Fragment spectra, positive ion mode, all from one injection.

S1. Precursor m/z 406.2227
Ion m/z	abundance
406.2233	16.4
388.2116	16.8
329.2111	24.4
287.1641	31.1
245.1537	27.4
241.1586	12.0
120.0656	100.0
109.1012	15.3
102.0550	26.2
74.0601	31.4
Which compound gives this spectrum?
Likely formula C22H31NO6 ([M+H]+, ion C22H32NO6+). Estimated probability 0.77. Retention time: 314 s.
Peaks: 74.0601 C3H8NO+; 102.0550 C4H8NO2+; 109.1012 C8H13+; 120.0656 C4H10NO3+; 241.1586 C17H21O+; 245.1537 C16H21O2+; 287.1641 C18H23O3+; 329.2111 C21H29O3+ (CH3NO3 lost); 388.2116 C22H30NO5+ (H2O lost); 406.2233 precursor

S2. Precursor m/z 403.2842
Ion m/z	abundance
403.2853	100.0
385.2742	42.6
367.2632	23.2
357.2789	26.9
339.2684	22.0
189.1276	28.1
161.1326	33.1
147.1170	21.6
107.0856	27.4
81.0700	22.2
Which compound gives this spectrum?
Ion formula C25H39O4+; adduct and structure open. Estimated probability 1.00. Retention time: 313 s.
Peaks: 81.0700 C6H9+; 107.0856 C8H11+; 147.1170 C11H15+; 161.1326 C12H17+; 189.1276 C13H17O+; 339.2684 C24H35O+ (CH2O2 + H2O lost); 357.2789 C24H37O2+ (CH2O2 lost); 367.2632 C25H35O2+ (2 H2O lost); 385.2742 C25H37O3+ (H2O lost); 403.2853 precursor

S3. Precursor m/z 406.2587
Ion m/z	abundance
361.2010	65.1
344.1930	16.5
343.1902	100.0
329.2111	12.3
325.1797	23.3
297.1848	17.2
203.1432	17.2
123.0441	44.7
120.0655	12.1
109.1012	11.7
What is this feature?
Likely formula C23H32O5 ([M+NH4]+, ion C23H36NO5+). Likely class: Prenol lipids. Estimated probability 0.98. Retention time: 318 s.
Peaks: 109.1012 C8H13+; 123.0441 C7H7O2+; 203.1432 C14H19O+; 297.1848 C20H25O2+; 325.1797 C21H25O3+ (C2H11NO2 lost); 329.2111 C21H29O3+ (C2H7NO2 lost); 343.1902 C21H27O4+ (C2H9NO lost); 361.2010 C21H29O5+ (C2H7N lost)

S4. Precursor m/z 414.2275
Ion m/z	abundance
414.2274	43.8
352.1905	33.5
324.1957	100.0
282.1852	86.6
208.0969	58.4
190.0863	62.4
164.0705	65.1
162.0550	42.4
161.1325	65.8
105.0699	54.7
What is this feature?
Ion formula C24H32NO5+; adduct and structure open. Estimated probability 0.99. Retention time: 311 s.
Peaks: 105.0699 C8H9+; 161.1325 C12H17+; 162.0550 C9H8NO2+; 164.0705 C9H10NO2+; 190.0863 C11H12NO2+; 208.0969 C11H14NO3+; 282.1852 C19H24NO+; 324.1957 C21H26NO2+ (C3H6O3 lost); 352.1905 C22H26NO3+ (C2H6O2 lost); 414.2274 precursor

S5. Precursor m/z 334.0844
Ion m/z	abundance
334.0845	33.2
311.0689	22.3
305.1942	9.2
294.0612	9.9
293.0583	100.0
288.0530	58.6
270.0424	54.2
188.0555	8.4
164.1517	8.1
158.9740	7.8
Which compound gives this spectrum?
Unknown. Retention time: 327 s.

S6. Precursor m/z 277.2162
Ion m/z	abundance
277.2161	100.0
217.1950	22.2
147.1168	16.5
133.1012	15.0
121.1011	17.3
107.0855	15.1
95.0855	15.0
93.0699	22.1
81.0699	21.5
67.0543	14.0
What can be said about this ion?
Ion formula C18H29O2+; adduct and structure open. Likely class: Fatty Acyls. Estimated probability 1.00. Retention time: 323 s.
Peaks: 67.0543 C5H7+; 81.0699 C6H9+; 93.0699 C7H9+; 95.0855 C7H11+; 107.0855 C8H11+; 133.1012 C10H13+; 147.1168 C11H15+; 217.1950 C16H25+ (C2H4O2 lost); 277.2161 precursor

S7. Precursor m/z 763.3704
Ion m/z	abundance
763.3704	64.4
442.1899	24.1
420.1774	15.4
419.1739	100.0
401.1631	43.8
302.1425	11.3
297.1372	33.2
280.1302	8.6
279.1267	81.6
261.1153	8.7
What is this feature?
Unknown. Retention time: 324 s.

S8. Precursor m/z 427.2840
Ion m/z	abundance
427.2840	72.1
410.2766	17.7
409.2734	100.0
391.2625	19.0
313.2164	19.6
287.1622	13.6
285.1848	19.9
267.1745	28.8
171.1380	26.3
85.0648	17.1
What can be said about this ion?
Ion formula C27H39O4+; adduct and structure open. Estimated probability 1.00. Retention time: 326 s.
Peaks: 85.0648 C5H9O+; 171.1380 C10H19O2+; 267.1745 C19H23O+; 285.1848 C19H25O2+; 313.2164 C21H29O2+; 391.2625 C27H35O2+ (2 H2O lost); 409.2734 C27H37O3+ (H2O lost); 427.2840 precursor

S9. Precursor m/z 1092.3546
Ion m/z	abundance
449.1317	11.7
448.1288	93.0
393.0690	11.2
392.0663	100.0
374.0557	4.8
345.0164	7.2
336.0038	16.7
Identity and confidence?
No annotation. Retention time: 327 s.

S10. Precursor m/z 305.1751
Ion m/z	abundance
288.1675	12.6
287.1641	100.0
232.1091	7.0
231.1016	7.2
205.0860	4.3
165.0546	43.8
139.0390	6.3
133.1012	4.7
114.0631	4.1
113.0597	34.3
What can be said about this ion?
Ion formula C18H25O4+; adduct and structure open. Estimated probability 1.00. Retention time: 318 s.
Peaks: 113.0597 C6H9O2+; 133.1012 C10H13+; 139.0390 C7H7O3+; 165.0546 C9H9O3+; 205.0860 C12H13O3+; 231.1016 C14H15O3+ (C4H10O lost); 287.1641 C18H23O3+ (H2O lost)

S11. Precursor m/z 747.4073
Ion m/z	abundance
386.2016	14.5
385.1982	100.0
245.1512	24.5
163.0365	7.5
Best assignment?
Ion formula C42H60NaO10+; adduct and structure open. Likely class: Naphthopyrans. Estimated probability 0.97. Retention time: 323 s.
Peaks: 163.0365 C7H8NaO3+; 245.1512 C14H22NaO2+; 385.1982 C21H30NaO5+

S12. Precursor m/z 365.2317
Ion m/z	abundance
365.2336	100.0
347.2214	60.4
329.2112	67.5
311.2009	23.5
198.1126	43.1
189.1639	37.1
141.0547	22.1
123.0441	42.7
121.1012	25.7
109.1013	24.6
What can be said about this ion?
Likely formula C21H32O5 ([M+H]+, ion C21H33O5+). Estimated probability 0.92. Retention time: 316 s.
Peaks: 109.1013 C8H13+; 123.0441 C7H7O2+; 141.0547 C7H9O3+; 189.1639 C14H21+; 311.2009 C21H27O2+ (3 H2O lost); 329.2112 C21H29O3+ (2 H2O lost); 347.2214 C21H31O4+ (H2O lost); 365.2336 precursor

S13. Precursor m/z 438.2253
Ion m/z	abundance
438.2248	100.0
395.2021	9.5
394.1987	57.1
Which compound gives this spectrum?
Likely formula C24H33NO5 ([M+Na]+, ion C24H33NNaO5+). Estimated probability 0.92. Retention time: 327 s.
Peaks: 394.1987 C22H29NNaO4+ (C2H4O lost); 438.2248 precursor

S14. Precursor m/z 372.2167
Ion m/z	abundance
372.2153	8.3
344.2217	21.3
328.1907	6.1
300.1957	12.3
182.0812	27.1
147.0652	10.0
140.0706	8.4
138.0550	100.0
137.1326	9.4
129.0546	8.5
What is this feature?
Ion formula C22H30NO4+; adduct and structure open. Estimated probability 0.95. Retention time: 322 s.
Peaks: 129.0546 C6H9O3+; 137.1326 C10H17+; 138.0550 C7H8NO2+; 140.0706 C7H10NO2+; 147.0652 C6H11O4+; 182.0812 C9H12NO3+; 300.1957 C19H26NO2+ (C3H4O2 lost); 328.1907 C20H26NO3+ (C2H4O lost); 344.2217 C21H30NO3+ (CO lost); 372.2153 precursor

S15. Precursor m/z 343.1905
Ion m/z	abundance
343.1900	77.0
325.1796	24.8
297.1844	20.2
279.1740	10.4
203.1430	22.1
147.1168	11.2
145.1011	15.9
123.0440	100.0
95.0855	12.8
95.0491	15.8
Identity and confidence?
Ion formula C21H27O4+; adduct and structure open. Likely class: Prenol lipids. Estimated probability 1.00. Retention time: 318 s.
Peaks: 95.0491 C6H7O+; 95.0855 C7H11+; 123.0440 C7H7O2+; 145.1011 C11H13+; 147.1168 C11H15+; 203.1430 C14H19O+; 279.1740 C20H23O+ (CH2O2 + H2O lost); 297.1844 C20H25O2+ (CH2O2 lost); 325.1796 C21H25O3+ (H2O lost); 343.1900 precursor

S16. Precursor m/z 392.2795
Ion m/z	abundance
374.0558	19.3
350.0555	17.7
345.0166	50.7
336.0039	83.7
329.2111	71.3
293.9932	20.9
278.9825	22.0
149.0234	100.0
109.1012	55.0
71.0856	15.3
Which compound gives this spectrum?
Likely formula C23H34O4 ([M+NH4]+, ion C23H38NO4+). Estimated probability 0.96. Retention time: 312 s.
Peaks: 71.0856 C5H11+; 109.1012 C8H13+; 149.0234 C8H5O3+; 329.2111 C21H29O3+ (C2H9NO lost)

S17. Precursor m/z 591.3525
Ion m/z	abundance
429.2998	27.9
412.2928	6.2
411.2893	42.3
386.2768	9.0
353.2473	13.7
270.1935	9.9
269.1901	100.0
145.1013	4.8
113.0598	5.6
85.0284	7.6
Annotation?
Likely formula C33H50O9 ([M+H]+, ion C33H51O9+). Likely class: Steroids and steroid derivatives. Estimated probability 0.98. Retention time: 317 s.
Peaks: 85.0284 C4H5O2+; 113.0598 C6H9O2+; 145.1013 C11H13+; 269.1901 C19H25O+; 353.2473 C24H33O2+; 411.2893 C27H39O3+; 429.2998 C27H41O4+

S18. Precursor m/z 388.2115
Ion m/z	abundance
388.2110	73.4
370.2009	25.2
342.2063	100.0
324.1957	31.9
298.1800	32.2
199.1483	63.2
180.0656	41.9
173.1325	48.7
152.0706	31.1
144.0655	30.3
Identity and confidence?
Ion formula C22H30NO5+; adduct and structure open. Estimated probability 1.00. Retention time: 326 s.
Peaks: 144.0655 C6H10NO3+; 152.0706 C8H10NO2+; 173.1325 C13H17+; 180.0656 C9H10NO3+; 199.1483 C15H19+; 298.1800 C19H24NO2+ (C3H6O3 lost); 324.1957 C21H26NO2+ (CH2O2 + H2O lost); 342.2063 C21H28NO3+ (CH2O2 lost); 370.2009 C22H28NO4+ (H2O lost); 388.2110 precursor

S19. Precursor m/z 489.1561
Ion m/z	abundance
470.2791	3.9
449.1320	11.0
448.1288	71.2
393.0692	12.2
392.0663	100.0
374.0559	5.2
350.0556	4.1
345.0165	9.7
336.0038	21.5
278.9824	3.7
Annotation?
Unassigned. Retention time: 313 s.

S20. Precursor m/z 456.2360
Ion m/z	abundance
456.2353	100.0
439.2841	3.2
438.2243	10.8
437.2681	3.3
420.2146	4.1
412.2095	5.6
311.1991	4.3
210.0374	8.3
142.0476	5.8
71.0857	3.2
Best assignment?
Likely formula C24H35NO6 ([M+Na]+, ion C24H35NNaO6+). Estimated probability 0.96. Retention time: 328 s.
Peaks: 71.0857 C5H11+; 142.0476 C4H9NNaO3+; 210.0374 C7H9NNaO5+; 311.1991 C19H28NaO2+; 412.2095 C22H31NNaO5+ (C2H4O lost); 438.2243 C24H33NNaO5+ (H2O lost); 456.2353 precursor

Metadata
Organism: Alternaria
MS platform: Q Exactive
This injection: material: fungal culture extract; time: 3 weeks; extract: ethyl acetate; method: C18 reverse phase, positive ESI, Q Exactive
Study: Chemical and Genetic Fungal Diversity
